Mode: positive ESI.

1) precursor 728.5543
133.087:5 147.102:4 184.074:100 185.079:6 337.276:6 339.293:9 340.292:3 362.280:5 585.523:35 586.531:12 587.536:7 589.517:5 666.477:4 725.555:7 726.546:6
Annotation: Composition C41H79NO7P+; not identified further. Estimated probability 0.99. tR 9.3 min.
Fragment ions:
147.102 C7H15O3+
337.276 C21H37O3+
339.293 C21H39O3+

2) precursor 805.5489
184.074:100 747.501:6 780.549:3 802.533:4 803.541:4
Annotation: Unknown. tR 8.1 min.

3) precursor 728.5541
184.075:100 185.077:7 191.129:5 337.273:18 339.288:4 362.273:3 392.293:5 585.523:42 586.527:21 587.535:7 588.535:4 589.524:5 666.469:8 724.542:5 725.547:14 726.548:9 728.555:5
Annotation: Composition C41H79NO7P+; not identified further. Estimated probability 0.99. tR 9.4 min.
Fragment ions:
191.129 C9H19O4+
392.293 C20H43NO4P+
586.527 C38H68NO3+
589.524 C38H69O4+

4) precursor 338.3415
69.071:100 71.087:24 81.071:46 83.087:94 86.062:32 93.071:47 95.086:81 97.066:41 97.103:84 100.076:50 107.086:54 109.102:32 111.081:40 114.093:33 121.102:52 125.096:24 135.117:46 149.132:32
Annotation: Composition C22H44NO+; not identified further. Likely class: Fatty Acyls. Estimated probability 1.00. tR 9.2 min.
Fragment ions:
69.071 C5H9+
71.087 C5H11+
81.071 C6H9+
83.087 C6H11+
86.062 C4H8NO+
93.071 C7H9+
95.086 C7H11+
97.066 C6H9O+
97.103 C7H13+
100.076 C5H10NO+
107.086 C8H11+
109.102 C8H13+
111.081 C7H11O+
114.093 C6H12NO+
121.102 C9H13+
125.096 C8H13O+
135.117 C10H15+

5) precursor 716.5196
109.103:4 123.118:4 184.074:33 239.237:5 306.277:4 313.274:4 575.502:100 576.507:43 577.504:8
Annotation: Composition C39H75NO8P+; not identified further. Estimated probability 1.00. tR 8.7 min.
Fragment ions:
109.103 C8H13+
239.237 C16H31O+

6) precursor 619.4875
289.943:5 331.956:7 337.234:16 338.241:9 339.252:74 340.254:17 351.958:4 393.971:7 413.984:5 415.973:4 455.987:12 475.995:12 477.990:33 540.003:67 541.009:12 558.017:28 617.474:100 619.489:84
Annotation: No annotation. tR 9.3 min.

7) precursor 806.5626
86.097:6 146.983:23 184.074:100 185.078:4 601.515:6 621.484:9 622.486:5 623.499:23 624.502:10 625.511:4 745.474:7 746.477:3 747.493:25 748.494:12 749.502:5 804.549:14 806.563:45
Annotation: Composition C46H81NO8P+; not identified further. Likely class: Glycerophospholipids. Estimated probability 0.95. tR 9.0 min.
Fragment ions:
86.097 C5H12N+

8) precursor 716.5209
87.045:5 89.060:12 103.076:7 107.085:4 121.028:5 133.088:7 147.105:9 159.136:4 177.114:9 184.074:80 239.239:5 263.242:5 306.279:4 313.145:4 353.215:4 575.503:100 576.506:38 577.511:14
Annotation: Composition C39H75NO8P+; not identified further. Likely class: Glycerophospholipids. Estimated probability 1.00. tR 8.5 min.
Fragment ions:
87.045 C4H7O2+
103.076 C5H11O2+
239.239 C16H31O+
306.279 C20H36NO+

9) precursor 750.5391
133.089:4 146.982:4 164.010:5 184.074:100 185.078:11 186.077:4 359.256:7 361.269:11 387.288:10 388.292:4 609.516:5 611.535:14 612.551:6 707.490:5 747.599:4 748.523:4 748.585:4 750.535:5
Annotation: Composition C41H78NNaO7P+; not identified further. Likely class: Glycerophospholipids. This ion alone may not settle the call. Estimated probability 0.94. tR 9.6 min.
Fragment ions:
164.010 C2H8NNaO4P+

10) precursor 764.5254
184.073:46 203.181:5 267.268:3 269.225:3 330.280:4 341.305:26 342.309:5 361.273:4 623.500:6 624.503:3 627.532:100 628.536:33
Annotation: Composition C43H75NO8P+; not identified further. Estimated probability 0.98. tR 9.9 min.
Fragment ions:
203.181 C15H23+
330.280 C22H36NO+
341.305 C21H41O3+

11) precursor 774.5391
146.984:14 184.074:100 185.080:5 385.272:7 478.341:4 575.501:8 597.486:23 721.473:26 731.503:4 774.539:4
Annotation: Composition C45H77NO7P+; not identified further. Likely class: Glycerophospholipids. Estimated probability 0.91. tR 8.0 min.
Fragment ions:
146.984 C4H4O4P+

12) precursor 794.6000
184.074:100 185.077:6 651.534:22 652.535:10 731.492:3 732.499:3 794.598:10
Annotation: [M+H]+ of PC O-38:5, C46H84NO7P (rule-based lipid annotation). Sum composition; the individual chains are not resolved. tR 9.5 min.

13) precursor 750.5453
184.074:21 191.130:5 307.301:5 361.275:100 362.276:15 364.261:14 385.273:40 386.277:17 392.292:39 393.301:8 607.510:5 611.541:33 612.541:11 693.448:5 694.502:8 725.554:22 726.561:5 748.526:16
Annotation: Ion C43H77NO7P+, likely [M+H]+ of C43H76NO7P; structure open. Likely class: Glycerophospholipids. Estimated probability 0.95. tR 8.3 min.
Fragment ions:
191.130 C9H19O4+
307.301 C21H39O+
361.275 C23H37O3+
364.261 C18H39NO4P+
385.273 C18H42O6P+
393.301 C24H41O4+
612.541 C40H70NO3+

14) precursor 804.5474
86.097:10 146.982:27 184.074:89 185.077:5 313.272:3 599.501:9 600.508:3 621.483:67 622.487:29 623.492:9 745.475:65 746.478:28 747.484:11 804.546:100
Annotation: Formula C44H80NO8P ([M+Na]+), rings plus double bonds: 6. No structure assigned. tR 9.5 min.
Fragment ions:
86.097 C5H12N+
146.982 C2H5NaO4P+

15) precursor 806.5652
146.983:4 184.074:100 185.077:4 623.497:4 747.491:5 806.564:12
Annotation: Ion C46H81NO8P+, likely [M+H]+ of C46H80NO8P; structure open. Likely class: Glycerophospholipids. Estimated probability 0.94. tR 8.7 min.

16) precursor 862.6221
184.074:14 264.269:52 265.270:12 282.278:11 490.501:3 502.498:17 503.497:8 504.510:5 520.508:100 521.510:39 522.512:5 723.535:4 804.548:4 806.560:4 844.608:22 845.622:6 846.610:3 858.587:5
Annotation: C46H87NO13, seen as [M+H]+: Hex2Cer 18:1;O2/16:0. Belongs to dihexosylceramide. tR 9.5 min.
Fragment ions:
264.269 C18H34N+
490.501 C33H64NO+

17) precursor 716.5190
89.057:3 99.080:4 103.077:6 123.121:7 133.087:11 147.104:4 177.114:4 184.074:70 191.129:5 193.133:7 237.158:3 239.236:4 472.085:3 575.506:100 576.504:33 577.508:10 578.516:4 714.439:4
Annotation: Composition C39H75NO8P+; not identified further. Likely class: Glycerophospholipids. Estimated probability 1.00. tR 8.5 min.
Fragment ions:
103.077 C5H11O2+
191.129 C9H19O4+
575.506 C37H67O4+
576.504 C36H66NO4+

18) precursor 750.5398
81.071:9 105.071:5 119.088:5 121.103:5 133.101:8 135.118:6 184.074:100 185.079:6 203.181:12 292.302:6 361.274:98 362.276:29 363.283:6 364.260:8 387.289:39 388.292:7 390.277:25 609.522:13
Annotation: Composition C43H77NO7P+; not identified further. Likely class: Glycerophospholipids. Estimated probability 0.99. tR 9.1 min.
Fragment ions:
81.071 C6H9+
105.071 C8H9+
119.088 C9H11+
121.103 C9H13+
133.101 C10H13+
135.118 C10H15+
203.181 C15H23+
292.302 C20H38N+
361.274 C23H37O3+
390.277 C20H41NO4P+

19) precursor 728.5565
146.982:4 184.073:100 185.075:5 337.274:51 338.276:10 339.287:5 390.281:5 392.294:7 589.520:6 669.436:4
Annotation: Composition C41H79NO7P+; not identified further. Likely class: Glycerophospholipids. Estimated probability 1.00. tR 9.6 min.
Fragment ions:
337.274 C21H37O3+
392.294 C20H43NO4P+

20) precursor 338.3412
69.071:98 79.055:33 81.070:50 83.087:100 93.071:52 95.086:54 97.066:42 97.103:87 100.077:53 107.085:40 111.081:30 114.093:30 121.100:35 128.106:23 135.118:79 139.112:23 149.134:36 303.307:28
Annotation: Tentative: FA 22:1 amide (C22H43NO, [M+H]+). Double-bond position and branching are not determined. tR 10.3 min.
Fragment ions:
69.071 C5H9+
81.070 C6H9+
83.087 C6H11+
93.071 C7H9+
95.086 C7H11+
97.066 C6H9O+
97.103 C7H13+
100.077 C5H10NO+
107.085 C8H11+
111.081 C7H11O+
114.093 C6H12NO+
135.118 C10H15+
139.112 C9H15O+
149.134 C11H17+
303.307 C22H39+ loss of H2O + NH3

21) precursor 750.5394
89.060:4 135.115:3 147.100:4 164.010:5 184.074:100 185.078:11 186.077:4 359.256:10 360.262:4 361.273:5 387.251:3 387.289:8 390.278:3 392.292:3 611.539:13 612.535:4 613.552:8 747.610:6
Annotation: Composition C43H77NO7P+; not identified further. Likely class: Glycerophospholipids. Estimated probability 1.00. tR 9.6 min.

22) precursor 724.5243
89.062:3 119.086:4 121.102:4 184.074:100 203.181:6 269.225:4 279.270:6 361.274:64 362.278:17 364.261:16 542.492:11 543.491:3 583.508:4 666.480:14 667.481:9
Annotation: Composition C41H75NO7P+; not identified further. Likely class: Glycerophospholipids. Estimated probability 0.99. tR 8.8 min.
Fragment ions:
121.102 C9H13+
203.181 C15H23+
279.270 C19H35O+
361.274 C23H37O3+
364.261 C18H39NO4P+
667.481 C38H68O7P+ loss of C3H7N

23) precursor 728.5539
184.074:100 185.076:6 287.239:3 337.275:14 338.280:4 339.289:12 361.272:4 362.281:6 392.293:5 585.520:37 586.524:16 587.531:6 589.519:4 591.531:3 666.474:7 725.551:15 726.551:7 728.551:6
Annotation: Composition C41H79NO7P+; not identified further. Likely class: Glycerophospholipids. Estimated probability 0.99. tR 9.3 min.
Fragment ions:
337.275 C21H37O3+
392.293 C20H43NO4P+

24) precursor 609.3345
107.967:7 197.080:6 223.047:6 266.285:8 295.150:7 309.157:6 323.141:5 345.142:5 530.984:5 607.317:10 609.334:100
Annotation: No confident match or formula. tR 10.2 min.

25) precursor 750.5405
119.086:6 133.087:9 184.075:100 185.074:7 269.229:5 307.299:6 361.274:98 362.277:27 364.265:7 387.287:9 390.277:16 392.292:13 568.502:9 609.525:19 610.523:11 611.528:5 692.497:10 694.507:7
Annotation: Composition C43H77NO7P+; not identified further. Likely class: Glycerophospholipids. Estimated probability 1.00. tR 8.9 min.
Fragment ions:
119.086 C9H11+
269.229 C20H29+
361.274 C23H37O3+
390.277 C20H41NO4P+

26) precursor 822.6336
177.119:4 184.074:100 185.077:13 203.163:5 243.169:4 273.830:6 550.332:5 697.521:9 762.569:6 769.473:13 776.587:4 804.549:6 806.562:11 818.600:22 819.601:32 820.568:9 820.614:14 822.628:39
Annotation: Lipid: PC O-40:5 (C48H88NO7P, [M+H]+). tR 9.1 min.
Fragment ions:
697.521 C40H74O7P+

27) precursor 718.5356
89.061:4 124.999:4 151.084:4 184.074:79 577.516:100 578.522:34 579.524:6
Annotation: Composition C39H77NO8P+; not identified further. Likely class: Glycerophospholipids. Estimated probability 1.00. tR 10.1 min.

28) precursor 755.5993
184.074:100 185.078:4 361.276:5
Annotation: SM 38:3;O2, C43H83N2O6P, [M+H]+; sphingomyelin by its class-specific fragments. Only the total of carbons and double bonds is known. tR 9.0 min.

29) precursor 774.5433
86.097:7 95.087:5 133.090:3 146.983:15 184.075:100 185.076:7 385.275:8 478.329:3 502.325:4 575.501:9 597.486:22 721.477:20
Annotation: Composition C45H77NO7P+; not identified further. Likely class: Glycerophospholipids. Estimated probability 0.91. tR 8.0 min.
Fragment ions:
86.097 C5H12N+
95.087 C7H11+

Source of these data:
Sample origin: Homo sapiens
MS platform: maXis
Study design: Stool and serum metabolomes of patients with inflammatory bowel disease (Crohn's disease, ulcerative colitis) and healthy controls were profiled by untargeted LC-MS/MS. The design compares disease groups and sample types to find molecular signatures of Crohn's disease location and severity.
Sample: clinical group: inflammatory bowel disease; material: blood serum
Project: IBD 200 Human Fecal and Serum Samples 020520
